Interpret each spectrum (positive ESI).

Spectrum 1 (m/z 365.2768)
strong (>30%): 307.2720 [C17H36N2NaO+ (loss of C2H2O2)] 365.2769 [precursor]
medium (5-30%): 126.0544 208.9857 214.8645 240.2351 [C15H30NO+ (loss of C4H8NNaO2)] 262.2172 308.2748
Call: [M+Na]+ of C19H38N2O3: Lauramidopropyl betaine, CCCCCCCCCCCC(=O)NCCC[N+](C)(C)CC(=O)[O-], or an isomer much like it. (p = 0.93). Retention time: 636 s.
Ranked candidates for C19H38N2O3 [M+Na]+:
- Lauramidopropyl betaine, CCCCCCCCCCCC(=O)NCCC[N+](C)(C)CC(=O)[O-], p=0.93
- other, p=0.07

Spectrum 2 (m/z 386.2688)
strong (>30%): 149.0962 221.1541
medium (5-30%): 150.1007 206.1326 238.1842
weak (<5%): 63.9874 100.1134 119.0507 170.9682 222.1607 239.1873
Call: No confident match or formula. Retention time: 668 s.

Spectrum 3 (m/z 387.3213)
strong (>30%): 70.0660 [C4H8N+] 115.0870 [C5H11N2O+]
medium (5-30%): 116.0711 [C5H10NO2+] 116.0916 133.0989 [C5H13N2O2+] 351.3009 [C21H39N2O2+ (loss of 2 H2O)] 369.3120 [C21H41N2O3+ (loss of H2O)] 387.3227 [precursor]
weak (<5%): 71.0504 97.0775 113.0720 [C5H9N2O+] 370.3192
Call: Tentative: 3-hydroxyhexadecanoyl ornithine (C21H42N2O4, [M+H]+), C(CCCCCCCCCCC)CC(O)CC(=O)NC(CCCN)C(=O)O, or a close isomer. Branching and double-bond position are not determined by this spectrum. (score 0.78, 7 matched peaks). Retention time: 685 s.

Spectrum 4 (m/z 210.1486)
strong (>30%): 178.1228 [C11H16NO+ (loss of CH4O)] 210.1490 [precursor]
medium (5-30%): 59.0503 [C3H7O+ (loss of C9H13NO)] 69.0708 [C5H9+ (loss of C7H11NO2)] 82.0662 [C5H8N+ (loss of C7H12O2)] 84.9604 87.0453 [C4H7O2+ (loss of C8H13N)] 94.0665 [C6H8N+ (loss of C6H12O2)] 150.1291 [C10H16N+ (loss of C2H4O2)] 171.1513 179.1285
weak (<5%): 95.0865 155.1077 170.0983
Call: Likely formula C12H19NO2 ([M+H]+, ion C12H20NO2+). (p = 0.96). Retention time: 686 s.

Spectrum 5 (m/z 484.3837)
strong (>30%): 89.0603 [C4H9O2+] 133.0878 [C6H13O3+] 283.1751 [C12H27O7+]
medium (5-30%): 69.0712 [C5H9+] 92.1165 97.1029 [C7H13+] 177.1127 [C8H17O4+] 284.1825
weak (<5%): 55.0554 [C4H7+] 73.0278 [C3H5O2+] 172.9366 264.8223
Call: Likely formula C24H50O8 ([M+NH4]+, ion C24H54NO8+). (p = 0.93). Retention time: 687 s.
Ranked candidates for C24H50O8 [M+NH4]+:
- OCCCCCCCCCCCCOCCOCCOCCOCCOCCOCCO, p=0.26
- CCCCCCCCCCC(O)COCCOCCOCCOCCOCCOCCO, p=0.06
- other, p=0.68

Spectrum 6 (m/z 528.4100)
strong (>30%): 89.0603 [C4H9O2+] 327.2025 [C14H31O8+]
medium (5-30%): 55.0553 [C4H7+] 133.0877 [C6H13O3+] 140.1675 157.8558 177.1136 [C8H17O4+] 188.8441 195.1248 [C8H19O5+] 320.3609
Call: Likely formula C26H54O9 ([M+NH4]+, ion C26H58NO9+). Class: Organooxygen compounds. (p = 0.93). Retention time: 690 s.
Ranked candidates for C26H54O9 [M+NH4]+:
- CCCCCCCCCCOCCOCCOCCOCCOCCOCCOCCOCCO, p=0.08
- CCCCCCC(CCC)OCCOCCOCCOCCOCCOCCOCCOCCO, p=0.07
- CCCCCCCCC(C)OCCOCCOCCOCCOCCOCCOCCOCCO (in silico), p=0.04
- other, p=0.81

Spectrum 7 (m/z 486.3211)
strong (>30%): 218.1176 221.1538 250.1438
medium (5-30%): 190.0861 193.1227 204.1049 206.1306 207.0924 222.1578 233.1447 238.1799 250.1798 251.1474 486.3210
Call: No annotation. Retention time: 692 s.

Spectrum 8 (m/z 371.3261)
strong (>30%): 268.2636 [C17H34NO+ (loss of C4H9NO2)]
medium (5-30%): 71.0870 [C5H11+] 269.2668
weak (<5%): 57.0708 [C4H9+] 85.1028 [C6H13+] 95.0873 [C7H11+] 268.2230 268.2374
Call: Tentative: Myristamidopropyl betaine (C21H43N2O3, [M]+), C(C(=O)O)[N+](C)(C)CCCNC(=O)CCCCCCCCCCCCC, or a close isomer. Branching and double-bond position are not determined by this spectrum. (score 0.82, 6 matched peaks). Retention time: 693 s.

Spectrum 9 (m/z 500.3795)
strong (>30%): 89.0612 [C4H9O2+] 90.9782 133.0861 [C6H13O3+] 158.9641 226.9521 283.1752 [C12H27O7+]
medium (5-30%): 90.0644 92.1169 161.0209 177.1138 [C8H17O4+] 284.1823 371.2340
weak (<5%): 92.8988 302.2451
Call: Likely formula C24H50O9 ([M+NH4]+, ion C24H54NO9+). Class: Organooxygen compounds. (p = 0.95). Retention time: 694 s.

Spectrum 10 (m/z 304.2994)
strong (>30%): 91.0548 [C7H7+] 304.2999 [precursor]
medium (5-30%): 58.0660 [C3H8N+] 83.0869 [C6H11+] 92.0591 212.2372 [C14H30N+ (loss of C7H8)]
weak (<5%): 213.2434
Call: [M]+ of C21H38N: Benzododecinium, CCCCCCCCCCCC[N+](C)(C)Cc1ccccc1, or an isomer much like it. (p = 0.96). Retention time: 695 s.
Ranked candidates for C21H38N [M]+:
- Benzododecinium, CCCCCCCCCCCC[N+](C)(C)Cc1ccccc1, p=0.96
- other, p=0.04

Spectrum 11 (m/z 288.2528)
strong (>30%): 88.0763 [C4H10NO+] 106.0866 [C4H12NO2+ (loss of C12H22O)]
medium (5-30%): 57.0712 [C4H9+] 70.0659 [C4H8N+] 107.0912 227.2005 [C14H27O2+ (loss of C2H7NO)] 288.2526 [precursor]
weak (<5%): 71.0868 [C5H11+] 89.0804 228.2066 270.2467
Call: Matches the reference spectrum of Lauryl diethanolamide. Formula C16H33NO3, ion [M+H]+, structure CCCCCCCCCCCC(=O)N(CCO)CCO. The spectrum does not place double bonds or branches. Belongs to Fatty Acyls. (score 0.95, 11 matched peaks). Retention time: 696 s.

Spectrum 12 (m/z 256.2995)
strong (>30%): 256.2998 [precursor]
medium (5-30%): 58.0660 [C3H8N+ (loss of C14H30)] 60.0816 [C3H10N+ (loss of C14H28)]
weak (<5%): 57.0712 [C4H9+ (loss of C13H29N)] 71.0867 [C5H11+ (loss of C12H27N)] 85.1025 [C6H13+ (loss of C11H25N)] 240.2718 [C16H34N+ (loss of CH4)]
Call: [M]+ of C17H38N: Trimethyltetradecylammonium, CCCCCCCCCCCCCC[N+](C)(C)C, or an isomer much like it. Class: Organonitrogen compounds. (p = 0.93). Retention time: 697 s.
Ranked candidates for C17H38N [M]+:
- Trimethyltetradecylammonium, CCCCCCCCCCCCCC[N+](C)(C)C, p=0.93
- other, p=0.07

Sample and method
Source given for the study: Law enforcement seizures, Powder
Study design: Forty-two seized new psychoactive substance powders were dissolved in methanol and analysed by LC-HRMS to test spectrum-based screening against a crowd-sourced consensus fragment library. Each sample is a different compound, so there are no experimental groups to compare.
Extract: methanol
Material: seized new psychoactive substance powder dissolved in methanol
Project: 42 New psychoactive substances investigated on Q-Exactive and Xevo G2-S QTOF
